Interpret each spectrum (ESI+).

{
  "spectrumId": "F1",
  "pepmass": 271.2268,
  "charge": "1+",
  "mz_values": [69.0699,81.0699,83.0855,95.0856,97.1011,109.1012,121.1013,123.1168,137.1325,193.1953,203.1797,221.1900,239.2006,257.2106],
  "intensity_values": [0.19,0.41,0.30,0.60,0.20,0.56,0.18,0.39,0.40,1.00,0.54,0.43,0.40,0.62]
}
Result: Ion formula C16H31O3+; adduct and structure open. Likely class: Fatty Acyls. RT 1372 s.
Peaks: 69.0699 C5H9+; 81.0699 C6H9+ loss of C10H22O3; 83.0855 C6H11+ loss of C10H20O3; 95.0856 C7H11+ loss of C9H20O3; 97.1011 C7H13+ loss of C9H18O3; 109.1012 C8H13+ loss of C8H18O3; 121.1013 C9H13+ loss of C7H18O3; 123.1168 C9H15+ loss of C7H16O3; 137.1325 C10H17+ loss of C6H14O3; 193.1953 C14H25+ loss of C2H6O3; 203.1797 C15H23+ loss of CH8O3; 221.1900 C15H25O+ loss of CH6O2; 239.2006 C15H27O2+ loss of CH4O; 257.2106 C15H29O3+ loss of CH2

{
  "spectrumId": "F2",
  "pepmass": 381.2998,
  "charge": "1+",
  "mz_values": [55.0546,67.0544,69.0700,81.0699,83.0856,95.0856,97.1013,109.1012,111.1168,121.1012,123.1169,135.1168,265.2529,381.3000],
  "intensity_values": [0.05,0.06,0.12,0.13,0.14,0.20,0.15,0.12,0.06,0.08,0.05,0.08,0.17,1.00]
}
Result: Ion formula C23H41O4+; adduct and structure open. RT 1489 s.
Peaks: 55.0546 C4H7+; 67.0544 C5H7+; 69.0700 C5H9+; 81.0699 C6H9+; 83.0856 C6H11+; 95.0856 C7H11+; 97.1013 C7H13+; 109.1012 C8H13+; 111.1168 C8H15+; 121.1012 C9H13+; 123.1169 C9H15+; 135.1168 C10H15+; 265.2529 C18H33O+ loss of C5H8O3; 381.3000 C23H41O4+ precursor

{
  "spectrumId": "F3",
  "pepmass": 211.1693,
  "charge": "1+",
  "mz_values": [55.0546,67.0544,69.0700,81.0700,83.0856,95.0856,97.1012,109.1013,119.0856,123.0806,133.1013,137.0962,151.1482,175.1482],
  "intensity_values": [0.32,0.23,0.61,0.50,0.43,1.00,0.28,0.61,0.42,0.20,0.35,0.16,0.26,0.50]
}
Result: Ion formula C13H23O2+; adduct and structure open. RT 1354 s.
Peaks: 55.0546 C4H7+ loss of C9H16O2; 67.0544 C5H7+ loss of C8H16O2; 69.0700 C5H9+ loss of C8H14O2; 81.0700 C6H9+ loss of C7H14O2; 83.0856 C6H11+ loss of C7H12O2; 95.0856 C7H11+ loss of C6H12O2; 97.1012 C7H13+ loss of C6H10O2; 109.1013 C8H13+ loss of C5H10O2; 123.0806 C8H11O+ loss of C5H12O; 133.1013 C10H13+ loss of C3H10O2; 137.0962 C9H13O+ loss of C4H10O; 151.1482 C11H19+ loss of C2H4O2; 175.1482 C13H19+ loss of 2 H2O

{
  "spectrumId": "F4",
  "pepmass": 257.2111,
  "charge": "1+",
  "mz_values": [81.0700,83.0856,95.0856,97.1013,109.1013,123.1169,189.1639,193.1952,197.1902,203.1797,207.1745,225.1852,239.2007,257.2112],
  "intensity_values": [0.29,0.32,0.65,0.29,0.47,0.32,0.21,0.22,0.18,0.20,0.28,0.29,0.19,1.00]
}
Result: Ion formula C15H29O3+; adduct and structure open. RT 1367 s.
Peaks: 81.0700 C6H9+ loss of C9H20O3; 83.0856 C6H11+ loss of C9H18O3; 95.0856 C7H11+ loss of C8H18O3; 97.1013 C7H13+ loss of C8H16O3; 109.1013 C8H13+ loss of C7H16O3; 123.1169 C9H15+ loss of C6H14O3; 189.1639 C14H21+ loss of CH8O3; 193.1952 C14H25+ loss of CH2O2 + H2O; 197.1902 C13H25O+ loss of C2H4O2; 203.1797 C15H23+ loss of 3 H2O; 207.1745 C14H23O+ loss of CH6O2; 225.1852 C14H25O2+ loss of CH4O; 239.2007 C15H27O2+ loss of H2O; 257.2112 C15H29O3+ precursor

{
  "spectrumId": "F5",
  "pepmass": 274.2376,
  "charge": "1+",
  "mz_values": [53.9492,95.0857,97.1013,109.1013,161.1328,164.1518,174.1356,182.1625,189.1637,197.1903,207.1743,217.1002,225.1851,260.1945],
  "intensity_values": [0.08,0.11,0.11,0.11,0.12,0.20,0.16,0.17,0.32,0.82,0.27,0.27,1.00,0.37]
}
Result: Ion C15H32NO3+, likely [M+NH4]+ of C15H28O3; structure open. Likely class: Fatty Acyls. RT 1383 s.
Peaks: 95.0857 C7H11+ loss of C8H21NO3; 97.1013 C7H13+ loss of C8H19NO3; 109.1013 C8H13+ loss of C7H19NO3; 161.1328 C12H17+ loss of C3H15NO3; 189.1637 C14H21+ loss of CH11NO3; 197.1903 C13H25O+ loss of C2H7NO2; 207.1743 C14H23O+ loss of CH9NO2; 225.1851 C14H25O2+ loss of CH7NO

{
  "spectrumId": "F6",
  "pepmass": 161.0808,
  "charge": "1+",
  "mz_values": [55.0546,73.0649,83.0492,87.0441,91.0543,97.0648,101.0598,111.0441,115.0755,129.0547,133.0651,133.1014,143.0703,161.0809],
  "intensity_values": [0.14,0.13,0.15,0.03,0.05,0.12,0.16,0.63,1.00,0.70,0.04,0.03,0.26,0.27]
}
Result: Ion formula C7H13O4+; adduct and structure open. RT 1368 s.
Peaks: 55.0546 C4H7+ loss of C3H6O4; 73.0649 C4H9O+ loss of C3H4O3; 83.0492 C5H7O+ loss of C2H6O3; 97.0648 C6H9O+ loss of CH2O2 + H2O; 101.0598 C5H9O2+ loss of C2H4O2; 111.0441 C6H7O2+ loss of CH6O2; 115.0755 C6H11O2+ loss of CH2O2; 129.0547 C6H9O3+ loss of CH4O; 143.0703 C7H11O3+ loss of H2O; 161.0809 C7H13O4+ precursor

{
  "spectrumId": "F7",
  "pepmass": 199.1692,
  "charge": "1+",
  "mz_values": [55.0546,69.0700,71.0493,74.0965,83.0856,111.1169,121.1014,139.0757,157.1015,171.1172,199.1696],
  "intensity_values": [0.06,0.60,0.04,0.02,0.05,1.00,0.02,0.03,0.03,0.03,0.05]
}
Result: Ion formula C12H23O2+; adduct and structure open. RT 1397 s.
Peaks: 55.0546 C4H7+ loss of C8H16O2; 69.0700 C5H9+ loss of C7H14O2; 71.0493 C4H7O+ loss of C8H16O; 83.0856 C6H11+ loss of C6H12O2; 111.1169 C8H15+ loss of C4H8O2; 199.1696 C12H23O2+ precursor

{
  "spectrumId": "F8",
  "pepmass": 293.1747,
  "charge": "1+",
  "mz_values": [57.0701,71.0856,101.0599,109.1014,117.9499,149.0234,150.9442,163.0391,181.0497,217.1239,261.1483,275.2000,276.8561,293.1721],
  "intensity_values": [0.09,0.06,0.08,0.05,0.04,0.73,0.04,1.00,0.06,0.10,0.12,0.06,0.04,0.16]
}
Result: Ion C17H25O4+, likely [M+H]+ of C17H24O4; structure open. Likely class: Benzene and substituted derivatives. RT 1386 s.
Peaks: 57.0701 C4H9+; 71.0856 C5H11+; 101.0599 C5H9O2+ loss of C12H16O2; 109.1014 C8H13+ loss of C9H12O4; 149.0234 C8H5O3+ loss of C9H20O; 163.0391 C9H7O3+ loss of C8H18O; 181.0497 C9H9O4+ loss of C8H16; 261.1483 C16H21O3+ loss of CH4O; 293.1721 C17H25O4+ precursor
Candidates for C17H24O4 [M+H]+, with the chance of each: CCCCCCCCOC(=O)c1ccccc1C(=O)OC 0.30; other 0.70

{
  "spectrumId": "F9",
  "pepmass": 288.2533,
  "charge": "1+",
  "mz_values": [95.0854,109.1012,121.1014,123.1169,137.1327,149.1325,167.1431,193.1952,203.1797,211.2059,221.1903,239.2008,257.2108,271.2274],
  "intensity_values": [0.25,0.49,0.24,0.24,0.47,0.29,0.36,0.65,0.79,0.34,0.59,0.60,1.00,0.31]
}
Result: Ion formula C16H34NO3+; adduct and structure open. RT 1355 s.
Peaks: 95.0854 C7H11+ loss of C9H23NO3; 109.1012 C8H13+ loss of C8H21NO3; 121.1014 C9H13+ loss of C7H21NO3; 123.1169 C9H15+ loss of C7H19NO3; 137.1327 C10H17+ loss of C6H17NO3; 149.1325 C11H17+ loss of C5H17NO3; 193.1952 C14H25+ loss of C2H9NO3; 203.1797 C15H23+ loss of CH11NO3; 211.2059 C14H27O+ loss of C2H7NO2; 221.1903 C15H25O+ loss of CH9NO2; 239.2008 C15H27O2+ loss of CH7NO; 257.2108 C15H29O3+ loss of CH5N; 271.2274 C16H31O3+ loss of NH3

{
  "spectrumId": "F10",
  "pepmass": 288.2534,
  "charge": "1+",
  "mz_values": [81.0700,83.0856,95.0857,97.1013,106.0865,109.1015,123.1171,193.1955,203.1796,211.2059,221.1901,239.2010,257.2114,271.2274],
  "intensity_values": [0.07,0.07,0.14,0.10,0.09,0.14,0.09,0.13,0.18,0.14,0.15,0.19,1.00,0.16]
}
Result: Ion formula C16H34NO3+; adduct and structure open. Likely class: Fatty Acyls. RT 1376 s.
Peaks: 81.0700 C6H9+; 83.0856 C6H11+; 95.0857 C7H11+ loss of C9H23NO3; 97.1013 C7H13+ loss of C9H21NO3; 109.1015 C8H13+ loss of C8H21NO3; 123.1171 C9H15+ loss of C7H19NO3; 193.1955 C14H25+ loss of C2H9NO3; 203.1796 C15H23+ loss of CH11NO3; 211.2059 C14H27O+ loss of C2H7NO2; 221.1901 C15H25O+ loss of CH9NO2; 239.2010 C15H27O2+ loss of CH7NO; 257.2114 C15H29O3+ loss of CH5N; 271.2274 C16H31O3+ loss of NH3

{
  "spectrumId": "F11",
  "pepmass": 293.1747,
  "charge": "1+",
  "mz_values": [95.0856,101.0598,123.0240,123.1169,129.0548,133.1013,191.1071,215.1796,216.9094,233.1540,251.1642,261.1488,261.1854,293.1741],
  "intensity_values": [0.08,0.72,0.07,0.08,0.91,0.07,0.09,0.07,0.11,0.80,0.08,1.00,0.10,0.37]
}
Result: Ion C17H25O4+, likely [M+H]+ of C17H24O4; structure open. RT 1344 s.
Peaks: 95.0856 C7H11+ loss of C10H14O4; 101.0598 C5H9O2+ loss of C12H16O2; 123.1169 C9H15+ loss of C8H10O4; 129.0548 C6H9O3+ loss of C11H16O; 133.1013 C10H13+ loss of C7H12O4; 191.1071 C12H15O2+ loss of C5H10O2; 215.1796 C16H23+ loss of CH2O4; 233.1540 C15H21O2+ loss of C2H4O2; 251.1642 C15H23O3+ loss of C2H2O; 261.1488 C16H21O3+ loss of CH4O; 293.1741 C17H25O4+ precursor
Candidates for C17H24O4 [M+H]+, with the chance of each: COC(=O)CCCC(=O)c1cc(C(C)C)c(OC)cc1C 0.11; methyl 5-(4-ethoxy-2,3,6-trimethylphenyl)-5-oxopentanoate, CCOc1cc(C)c(C(=O)CCCC(=O)OC)c(C)c1C 0.06; other 0.83

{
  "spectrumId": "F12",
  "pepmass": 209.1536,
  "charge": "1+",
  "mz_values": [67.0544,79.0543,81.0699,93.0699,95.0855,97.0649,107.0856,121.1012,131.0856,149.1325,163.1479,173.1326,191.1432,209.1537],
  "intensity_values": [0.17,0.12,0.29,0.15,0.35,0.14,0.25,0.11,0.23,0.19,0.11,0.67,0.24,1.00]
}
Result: Ion formula C13H21O2+; adduct and structure open. RT 1358 s.
Peaks: 67.0544 C5H7+ loss of C8H14O2; 79.0543 C6H7+ loss of C7H14O2; 81.0699 C6H9+ loss of C7H12O2; 93.0699 C7H9+ loss of C6H12O2; 95.0855 C7H11+ loss of C6H10O2; 97.0649 C6H9O+ loss of C7H12O; 107.0856 C8H11+ loss of C5H10O2; 121.1012 C9H13+ loss of C4H8O2; 131.0856 C10H11+ loss of C3H10O2; 149.1325 C11H17+ loss of C2H4O2; 163.1479 C12H19+ loss of CH2O2; 173.1326 C13H17+ loss of 2 H2O; 191.1432 C13H19O+ loss of H2O; 209.1537 C13H21O2+ precursor

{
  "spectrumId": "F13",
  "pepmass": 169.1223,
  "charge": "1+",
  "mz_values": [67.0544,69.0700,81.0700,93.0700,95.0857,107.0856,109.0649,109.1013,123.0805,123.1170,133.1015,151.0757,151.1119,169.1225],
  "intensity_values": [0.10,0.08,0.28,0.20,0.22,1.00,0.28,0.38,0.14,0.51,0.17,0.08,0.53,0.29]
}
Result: Ion C10H17O2+, likely [M+H]+ of C10H16O2; structure open. RT 1341 s.
Peaks: 67.0544 C5H7+ loss of C5H10O2; 69.0700 C5H9+ loss of C5H8O2; 81.0700 C6H9+ loss of C4H8O2; 93.0700 C7H9+ loss of C3H8O2; 95.0857 C7H11+ loss of C3H6O2; 107.0856 C8H11+ loss of C2H6O2; 109.0649 C7H9O+ loss of C3H8O; 109.1013 C8H13+ loss of C2H4O2; 123.0805 C8H11O+ loss of C2H6O; 123.1170 C9H15+ loss of CH2O2; 133.1015 C10H13+ loss of 2 H2O; 151.1119 C10H15O+ loss of H2O; 169.1225 C10H17O2+ precursor

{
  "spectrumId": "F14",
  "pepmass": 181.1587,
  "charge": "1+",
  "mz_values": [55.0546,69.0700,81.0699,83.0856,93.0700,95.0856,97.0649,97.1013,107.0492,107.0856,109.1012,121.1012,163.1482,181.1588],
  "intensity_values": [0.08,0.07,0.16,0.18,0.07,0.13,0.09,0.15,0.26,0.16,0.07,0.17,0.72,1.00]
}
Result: Ion formula C12H21O+; adduct and structure open. RT 1357 s.
Peaks: 55.0546 C4H7+ loss of C8H14O; 69.0700 C5H9+ loss of C7H12O; 81.0699 C6H9+ loss of C6H12O; 83.0856 C6H11+ loss of C6H10O; 93.0700 C7H9+ loss of C5H12O; 95.0856 C7H11+ loss of C5H10O; 97.0649 C6H9O+ loss of C6H12; 97.1013 C7H13+ loss of C5H8O; 107.0856 C8H11+ loss of C4H10O; 109.1012 C8H13+ loss of C4H8O; 121.1012 C9H13+ loss of C3H8O; 163.1482 C12H19+ loss of H2O; 181.1588 C12H21O+ precursor

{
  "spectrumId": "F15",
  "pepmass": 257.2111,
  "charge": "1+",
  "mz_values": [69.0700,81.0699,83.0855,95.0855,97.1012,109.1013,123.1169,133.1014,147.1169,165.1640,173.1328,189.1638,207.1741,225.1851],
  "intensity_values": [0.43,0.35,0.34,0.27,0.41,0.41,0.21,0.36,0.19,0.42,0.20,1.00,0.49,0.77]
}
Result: Ion formula C15H29O3+; adduct and structure open. RT 1410 s.
Peaks: 69.0700 C5H9+ loss of C10H20O3; 81.0699 C6H9+ loss of C9H20O3; 83.0855 C6H11+ loss of C9H18O3; 95.0855 C7H11+ loss of C8H18O3; 97.1012 C7H13+ loss of C8H16O3; 109.1013 C8H13+ loss of C7H16O3; 123.1169 C9H15+ loss of C6H14O3; 133.1014 C10H13+ loss of C5H16O3; 165.1640 C12H21+ loss of C3H8O3; 173.1328 C13H17+ loss of C2H12O3; 189.1638 C14H21+ loss of CH8O3; 207.1741 C14H23O+ loss of CH6O2; 225.1851 C14H25O2+ loss of CH4O

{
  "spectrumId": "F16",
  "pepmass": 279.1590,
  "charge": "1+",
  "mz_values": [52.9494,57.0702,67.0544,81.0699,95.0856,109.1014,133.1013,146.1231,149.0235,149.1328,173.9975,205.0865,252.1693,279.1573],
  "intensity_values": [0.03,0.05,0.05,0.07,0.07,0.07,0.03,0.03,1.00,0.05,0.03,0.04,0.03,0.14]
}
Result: Ion formula C16H23O4+; adduct and structure open. May be an in-source fragment. RT 1365 s.
Peaks: 57.0702 C4H9+; 67.0544 C5H7+; 81.0699 C6H9+ loss of C10H14O4; 95.0856 C7H11+ loss of C9H12O4; 109.1014 C8H13+ loss of C8H10O4; 149.0235 C8H5O3+ loss of C8H18O; 149.1328 C11H17+ loss of C5H6O4; 279.1573 C16H23O4+ precursor

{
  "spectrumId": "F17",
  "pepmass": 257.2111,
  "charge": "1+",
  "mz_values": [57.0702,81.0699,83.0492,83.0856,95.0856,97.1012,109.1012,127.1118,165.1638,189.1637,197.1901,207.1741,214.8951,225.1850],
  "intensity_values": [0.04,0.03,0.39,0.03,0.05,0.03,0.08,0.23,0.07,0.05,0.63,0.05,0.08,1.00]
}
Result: Ion formula C15H29O3+; adduct and structure open. RT 1388 s.
Peaks: 57.0702 C4H9+; 83.0492 C5H7O+ loss of C10H22O2; 95.0856 C7H11+ loss of C8H18O3; 109.1012 C8H13+ loss of C7H16O3; 127.1118 C8H15O+ loss of C7H14O2; 165.1638 C12H21+ loss of C3H8O3; 189.1637 C14H21+ loss of CH8O3; 197.1901 C13H25O+ loss of C2H4O2; 207.1741 C14H23O+ loss of CH6O2; 225.1850 C14H25O2+ loss of CH4O

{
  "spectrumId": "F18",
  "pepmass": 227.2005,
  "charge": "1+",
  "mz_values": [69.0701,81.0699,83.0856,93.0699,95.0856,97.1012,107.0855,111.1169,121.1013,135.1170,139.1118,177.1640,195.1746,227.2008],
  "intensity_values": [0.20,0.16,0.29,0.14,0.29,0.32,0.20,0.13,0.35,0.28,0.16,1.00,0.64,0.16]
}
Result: Ion formula C14H27O2+; adduct and structure open. Likely class: Fatty Acyls. RT 1411 s.
Peaks: 69.0701 C5H9+ loss of C9H18O2; 81.0699 C6H9+ loss of C8H18O2; 83.0856 C6H11+ loss of C8H16O2; 93.0699 C7H9+ loss of C7H18O2; 95.0856 C7H11+ loss of C7H16O2; 97.1012 C7H13+ loss of C7H14O2; 107.0855 C8H11+ loss of C6H16O2; 111.1169 C8H15+ loss of C6H12O2; 121.1013 C9H13+ loss of C5H14O2; 139.1118 C9H15O+ loss of C5H12O; 177.1640 C13H21+ loss of CH6O2; 195.1746 C13H23O+ loss of CH4O; 227.2008 C14H27O2+ precursor

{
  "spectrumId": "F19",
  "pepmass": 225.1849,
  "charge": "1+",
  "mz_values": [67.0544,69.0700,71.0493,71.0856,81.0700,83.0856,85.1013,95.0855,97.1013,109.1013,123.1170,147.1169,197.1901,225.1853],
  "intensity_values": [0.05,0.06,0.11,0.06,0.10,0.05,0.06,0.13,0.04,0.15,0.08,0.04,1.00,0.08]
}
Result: Ion formula C14H25O2+; adduct and structure open. Likely class: Fatty Acyls. RT 1382 s.
Peaks: 67.0544 C5H7+ loss of C9H18O2; 69.0700 C5H9+ loss of C9H16O2; 71.0493 C4H7O+ loss of C10H18O; 71.0856 C5H11+ loss of C9H14O2; 81.0700 C6H9+ loss of C8H16O2; 83.0856 C6H11+ loss of C8H14O2; 85.1013 C6H13+ loss of C8H12O2; 95.0855 C7H11+ loss of C7H14O2; 97.1013 C7H13+ loss of C7H12O2; 109.1013 C8H13+ loss of C6H12O2; 123.1170 C9H15+ loss of C5H10O2; 147.1169 C11H15+ loss of C3H10O2; 197.1901 C13H25O+ loss of CO; 225.1853 C14H25O2+ precursor

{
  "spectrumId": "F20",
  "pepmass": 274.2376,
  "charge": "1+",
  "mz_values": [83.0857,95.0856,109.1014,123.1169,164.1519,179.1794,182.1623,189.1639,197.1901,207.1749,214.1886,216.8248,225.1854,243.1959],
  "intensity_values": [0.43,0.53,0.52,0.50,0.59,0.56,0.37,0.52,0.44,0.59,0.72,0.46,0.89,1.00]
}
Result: Ion C15H32NO3+, likely [M+NH4]+ of C15H28O3; structure open. RT 1350 s.
Peaks: 83.0857 C6H11+ loss of C9H21NO3; 95.0856 C7H11+ loss of C8H21NO3; 109.1014 C8H13+ loss of C7H19NO3; 123.1169 C9H15+ loss of C6H17NO3; 179.1794 C13H23+ loss of C2H9NO3; 189.1639 C14H21+ loss of CH11NO3; 197.1901 C13H25O+ loss of C2H7NO2; 207.1749 C14H23O+ loss of CH9NO2; 225.1854 C14H25O2+ loss of CH7NO; 243.1959 C14H27O3+ loss of CH5N

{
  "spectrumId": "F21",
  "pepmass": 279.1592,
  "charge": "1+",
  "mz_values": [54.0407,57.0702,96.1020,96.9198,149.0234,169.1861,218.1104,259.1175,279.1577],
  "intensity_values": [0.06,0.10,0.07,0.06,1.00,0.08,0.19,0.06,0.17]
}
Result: Ion C16H23O4+, likely [M+H]+ of C16H22O4; structure open. Likely class: Benzene and substituted derivatives. RT 1452 s.
Peaks: 57.0702 C4H9+; 149.0234 C8H5O3+ loss of C8H18O; 279.1577 C16H23O4+ precursor
Candidates for C16H22O4 [M+H]+, with the chance of each: Dibutyl phthalate, CCCCOC(=O)c1ccccc1C(=O)OCCCC 0.30; Diisobutyl phthalate, CC(C)COC(=O)c1ccccc1C(=O)OCC(C)C 0.14; Octyl hydrogen phthalate, CCCCCCCCOC(=O)c1ccccc1C(=O)O 0.04; MEHP, CCCCC(CC)COC(=O)c1ccccc1C(=O)O 0.03; other 0.49

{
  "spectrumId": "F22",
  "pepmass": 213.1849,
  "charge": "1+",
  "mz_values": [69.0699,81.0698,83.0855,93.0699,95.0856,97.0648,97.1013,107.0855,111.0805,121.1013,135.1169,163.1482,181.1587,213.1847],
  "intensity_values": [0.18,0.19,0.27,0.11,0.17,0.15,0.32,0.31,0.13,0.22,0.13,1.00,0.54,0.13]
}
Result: Ion formula C13H25O2+; adduct and structure open. RT 1386 s.
Peaks: 69.0699 C5H9+ loss of C8H16O2; 81.0698 C6H9+ loss of C7H16O2; 83.0855 C6H11+ loss of C7H14O2; 93.0699 C7H9+ loss of C6H16O2; 95.0856 C7H11+ loss of C6H14O2; 97.0648 C6H9O+ loss of C7H16O; 97.1013 C7H13+ loss of C6H12O2; 107.0855 C8H11+ loss of C5H14O2; 111.0805 C7H11O+ loss of C6H14O; 135.1169 C10H15+ loss of C3H10O2; 163.1482 C12H19+ loss of CH6O2; 181.1587 C12H21O+ loss of CH4O; 213.1847 C13H25O2+ precursor
Candidates for C13H26O3 [M+H-H2O]+, with the chance of each: methyl 5-hydroxydodecanoate, CCCCCCCC(O)CCCC(=O)OC 0.07; methyl 10-hydroxydodecanoate, CCC(O)CCCCCCCCC(=O)OC 0.05; methyl 4-hydroxydodecanoate, CCCCCCCCC(O)CCC(=O)OC 0.03; other 0.85

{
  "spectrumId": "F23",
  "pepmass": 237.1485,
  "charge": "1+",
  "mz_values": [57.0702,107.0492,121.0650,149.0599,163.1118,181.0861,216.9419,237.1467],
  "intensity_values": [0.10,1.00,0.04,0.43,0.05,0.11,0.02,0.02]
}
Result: Ion formula C14H21O3+; adduct and structure open. RT 1353 s.
Peaks: 57.0702 C4H9+ loss of C10H12O3; 107.0492 C7H7O+ loss of C7H14O2; 149.0599 C9H9O2+ loss of C5H12O; 163.1118 C11H15O+ loss of C3H6O2; 181.0861 C10H13O3+ loss of C4H8; 237.1467 C14H21O3+ precursor

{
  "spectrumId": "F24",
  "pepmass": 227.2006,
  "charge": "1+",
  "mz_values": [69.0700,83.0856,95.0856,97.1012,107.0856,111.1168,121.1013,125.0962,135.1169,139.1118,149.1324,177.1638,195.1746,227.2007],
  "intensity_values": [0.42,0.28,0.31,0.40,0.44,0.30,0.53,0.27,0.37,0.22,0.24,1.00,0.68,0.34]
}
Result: Ion formula C14H27O2+; adduct and structure open. Likely class: Fatty Acyls. RT 1377 s.
Peaks: 69.0700 C5H9+ loss of C9H18O2; 83.0856 C6H11+ loss of C8H16O2; 95.0856 C7H11+ loss of C7H16O2; 97.1012 C7H13+ loss of C7H14O2; 107.0856 C8H11+ loss of C6H16O2; 111.1168 C8H15+ loss of C6H12O2; 121.1013 C9H13+ loss of C5H14O2; 125.0962 C8H13O+ loss of C6H14O; 139.1118 C9H15O+ loss of C5H12O; 149.1324 C11H17+ loss of C3H10O2; 177.1638 C13H21+ loss of CH6O2; 195.1746 C13H23O+ loss of CH4O; 227.2007 C14H27O2+ precursor

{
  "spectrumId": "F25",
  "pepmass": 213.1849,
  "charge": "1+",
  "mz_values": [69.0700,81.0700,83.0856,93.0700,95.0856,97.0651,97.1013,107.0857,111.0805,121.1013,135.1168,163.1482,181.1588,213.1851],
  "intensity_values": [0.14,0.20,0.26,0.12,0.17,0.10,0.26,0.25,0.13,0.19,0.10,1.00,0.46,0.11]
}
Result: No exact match. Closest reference: 12-Hydroxy lauric acid, O=C(O)CCCCCCCCCCCO ([M+H-H2O]+ 199.1693), shifted by +14.0157 (+CH2). Ion formula C13H25O2+. Likely change: one more CH2 (methylated form or homolog). RT 1351 s.
Peaks: 69.0700 C5H9+ loss of C8H16O2; 81.0700 C6H9+ loss of C7H16O2; 83.0856 C6H11+ loss of C7H14O2; 93.0700 C7H9+ loss of C6H16O2; 95.0856 C7H11+ loss of C6H14O2; 97.0651 C6H9O+ loss of C7H16O; 97.1013 C7H13+ loss of C6H12O2; 107.0857 C8H11+ loss of C5H14O2; 111.0805 C7H11O+ loss of C6H14O; 135.1168 C10H15+ loss of C3H10O2; 163.1482 C12H19+ loss of CH6O2; 181.1588 C12H21O+ loss of CH4O; 213.1851 C13H25O2+ precursor

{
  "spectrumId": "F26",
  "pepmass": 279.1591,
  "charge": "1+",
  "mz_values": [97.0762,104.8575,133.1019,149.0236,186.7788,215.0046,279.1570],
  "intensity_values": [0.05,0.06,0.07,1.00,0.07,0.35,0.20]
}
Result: Ion C16H23O4+, likely [M+H]+ of C16H22O4; structure open. Likely class: Benzene and substituted derivatives. RT 1429 s.
Peaks: 133.1019 C10H13+ loss of C6H10O4; 149.0236 C8H5O3+ loss of C8H18O; 279.1570 C16H23O4+ precursor
Candidates for C16H22O4 [M+H]+, with the chance of each: Dibutyl phthalate, CCCCOC(=O)c1ccccc1C(=O)OCCCC 0.28; Octyl hydrogen phthalate, CCCCCCCCOC(=O)c1ccccc1C(=O)O 0.04; Diisobutyl phthalate, CC(C)COC(=O)c1ccccc1C(=O)OCC(C)C 0.04; other 0.64

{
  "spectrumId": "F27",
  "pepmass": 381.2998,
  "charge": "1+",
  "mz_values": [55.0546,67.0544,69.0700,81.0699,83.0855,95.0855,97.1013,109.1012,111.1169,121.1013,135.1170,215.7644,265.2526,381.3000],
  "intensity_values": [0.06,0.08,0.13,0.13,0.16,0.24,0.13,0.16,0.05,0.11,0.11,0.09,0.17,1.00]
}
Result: Ion formula C23H41O4+; adduct and structure open. Likely class: Glycerolipids. RT 1511 s.
Peaks: 55.0546 C4H7+; 67.0544 C5H7+; 69.0700 C5H9+; 81.0699 C6H9+; 83.0855 C6H11+; 95.0855 C7H11+; 97.1013 C7H13+; 109.1012 C8H13+; 111.1169 C8H15+; 121.1013 C9H13+; 135.1170 C10H15+; 265.2526 C18H33O+ loss of C5H8O3; 381.3000 C23H41O4+ precursor

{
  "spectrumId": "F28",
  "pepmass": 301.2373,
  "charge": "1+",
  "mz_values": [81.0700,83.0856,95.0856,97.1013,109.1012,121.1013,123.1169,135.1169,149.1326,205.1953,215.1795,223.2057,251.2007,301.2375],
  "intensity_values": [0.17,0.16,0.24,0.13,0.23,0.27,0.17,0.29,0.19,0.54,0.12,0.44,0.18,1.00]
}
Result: Ion formula C17H33O4+; adduct and structure open. RT 1502 s.
Peaks: 81.0700 C6H9+; 83.0856 C6H11+; 95.0856 C7H11+; 97.1013 C7H13+; 109.1012 C8H13+ loss of C9H20O4; 121.1013 C9H13+ loss of C8H20O4; 123.1169 C9H15+ loss of C8H18O4; 135.1169 C10H15+ loss of C7H18O4; 149.1326 C11H17+ loss of C6H16O4; 205.1953 C15H25+ loss of C2H8O4; 215.1795 C16H23+ loss of CH10O4; 223.2057 C15H27O+ loss of C2H6O3; 251.2007 C16H27O2+ loss of CH6O2; 301.2375 C17H33O4+ precursor

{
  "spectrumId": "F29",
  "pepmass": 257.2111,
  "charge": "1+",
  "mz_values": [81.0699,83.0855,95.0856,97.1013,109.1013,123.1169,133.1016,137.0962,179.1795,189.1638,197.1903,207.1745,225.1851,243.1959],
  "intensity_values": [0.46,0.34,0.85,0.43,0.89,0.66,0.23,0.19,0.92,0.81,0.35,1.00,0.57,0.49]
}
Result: Ion formula C15H29O3+; adduct and structure open. RT 1346 s.
Peaks: 81.0699 C6H9+ loss of C9H20O3; 83.0855 C6H11+ loss of C9H18O3; 95.0856 C7H11+ loss of C8H18O3; 97.1013 C7H13+ loss of C8H16O3; 109.1013 C8H13+ loss of C7H16O3; 123.1169 C9H15+ loss of C6H14O3; 133.1016 C10H13+ loss of C5H16O3; 137.0962 C9H13O+ loss of C6H16O2; 179.1795 C13H23+ loss of C2H6O3; 189.1638 C14H21+ loss of CH8O3; 197.1903 C13H25O+ loss of C2H4O2; 207.1745 C14H23O+ loss of CH6O2; 225.1851 C14H25O2+ loss of CH4O; 243.1959 C14H27O3+ loss of CH2

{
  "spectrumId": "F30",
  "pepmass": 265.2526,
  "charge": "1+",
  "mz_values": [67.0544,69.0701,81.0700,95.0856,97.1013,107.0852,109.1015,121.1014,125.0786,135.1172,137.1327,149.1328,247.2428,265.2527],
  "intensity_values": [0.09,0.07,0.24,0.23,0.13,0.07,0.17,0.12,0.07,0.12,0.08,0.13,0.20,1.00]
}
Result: Ion formula C18H33O+; adduct and structure open. Likely class: Fatty Acyls. RT 1493 s.
Peaks: 67.0544 C5H7+ loss of C13H26O; 69.0701 C5H9+ loss of C13H24O; 81.0700 C6H9+ loss of C12H24O; 95.0856 C7H11+ loss of C11H22O; 97.1013 C7H13+ loss of C11H20O; 107.0852 C8H11+ loss of C10H22O; 109.1015 C8H13+ loss of C10H20O; 121.1014 C9H13+ loss of C9H20O; 135.1172 C10H15+ loss of C8H18O; 137.1327 C10H17+ loss of C8H16O; 149.1328 C11H17+ loss of C7H16O; 247.2428 C18H31+ loss of H2O; 265.2527 C18H33O+ precursor

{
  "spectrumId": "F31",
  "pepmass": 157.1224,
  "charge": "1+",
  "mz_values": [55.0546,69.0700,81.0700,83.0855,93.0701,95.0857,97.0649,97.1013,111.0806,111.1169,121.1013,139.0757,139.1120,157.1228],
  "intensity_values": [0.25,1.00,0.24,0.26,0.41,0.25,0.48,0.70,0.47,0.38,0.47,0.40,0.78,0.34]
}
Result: Ion C9H17O2+, likely [M+H]+ of C9H16O2; structure open. Likely class: Lactones. RT 1374 s.
Peaks: 55.0546 C4H7+ loss of C5H10O2; 69.0700 C5H9+ loss of C4H8O2; 81.0700 C6H9+ loss of C3H8O2; 83.0855 C6H11+ loss of C3H6O2; 93.0701 C7H9+ loss of C2H8O2; 95.0857 C7H11+ loss of C2H6O2; 97.0649 C6H9O+ loss of C3H8O; 97.1013 C7H13+ loss of C2H4O2; 111.0806 C7H11O+ loss of C2H6O; 111.1169 C8H15+ loss of CH2O2; 121.1013 C9H13+ loss of 2 H2O; 139.1120 C9H15O+ loss of H2O; 157.1228 C9H17O2+ precursor
Candidates for C9H16O2 [M+H]+, with the chance of each: Hept-trans-2-en-1-yl acetate, CCCCC=CCOC(C)=O 0.03; hex-2-en-1-yl propanoate, CCCC=CCOC(=O)CC 0.03; Delta-nonalactone, CCCCC1CCCC(=O)O1 0.03; Allyl hexanoate, C=CCOC(=O)CCCCC 0.03; other 0.88

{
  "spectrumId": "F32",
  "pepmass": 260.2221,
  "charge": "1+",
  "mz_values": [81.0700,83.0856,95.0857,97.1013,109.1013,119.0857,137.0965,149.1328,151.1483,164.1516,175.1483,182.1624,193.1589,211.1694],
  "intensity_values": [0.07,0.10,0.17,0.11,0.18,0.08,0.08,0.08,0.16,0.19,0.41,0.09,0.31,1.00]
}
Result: Ion formula C14H30NO3+; adduct and structure open. RT 1354 s.
Peaks: 81.0700 C6H9+ loss of C8H21NO3; 83.0856 C6H11+ loss of C8H19NO3; 95.0857 C7H11+ loss of C7H19NO3; 97.1013 C7H13+ loss of C7H17NO3; 109.1013 C8H13+ loss of C6H17NO3; 119.0857 C9H11+ loss of C5H19NO3; 137.0965 C9H13O+ loss of C5H17NO2; 149.1328 C11H17+ loss of C3H13NO3; 151.1483 C11H19+ loss of C3H11NO3; 175.1483 C13H19+ loss of CH11NO3; 193.1589 C13H21O+ loss of CH9NO2; 211.1694 C13H23O2+ loss of CH7NO

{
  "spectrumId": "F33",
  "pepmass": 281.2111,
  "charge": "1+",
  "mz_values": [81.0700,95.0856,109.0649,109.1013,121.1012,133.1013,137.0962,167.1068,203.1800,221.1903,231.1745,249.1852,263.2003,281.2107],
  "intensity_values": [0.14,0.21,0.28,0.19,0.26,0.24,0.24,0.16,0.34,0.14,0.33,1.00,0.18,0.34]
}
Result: Ion formula C17H29O3+; adduct and structure open. RT 1364 s.
Peaks: 81.0700 C6H9+; 95.0856 C7H11+ loss of C10H18O3; 109.0649 C7H9O+ loss of C10H20O2; 109.1013 C8H13+ loss of C9H16O3; 121.1012 C9H13+ loss of C8H16O3; 133.1013 C10H13+ loss of C7H16O3; 137.0962 C9H13O+ loss of C8H16O2; 167.1068 C10H15O2+ loss of C7H14O; 203.1800 C15H23+ loss of C2H6O3; 221.1903 C15H25O+ loss of C2H4O2; 231.1745 C16H23O+ loss of CH6O2; 249.1852 C16H25O2+ loss of CH4O; 263.2003 C17H27O2+ loss of H2O; 281.2107 C17H29O3+ precursor

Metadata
Listed for the study as a whole: Synechococcus, environmental samples
Mass spectrometer: Q Exactive HF
Preparation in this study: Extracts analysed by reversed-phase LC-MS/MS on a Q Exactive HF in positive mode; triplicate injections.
Method: positive mode LC-MS/MS, Q Exactive HF
Data set: DOM Interlab-LCMS 2021 - Lab24
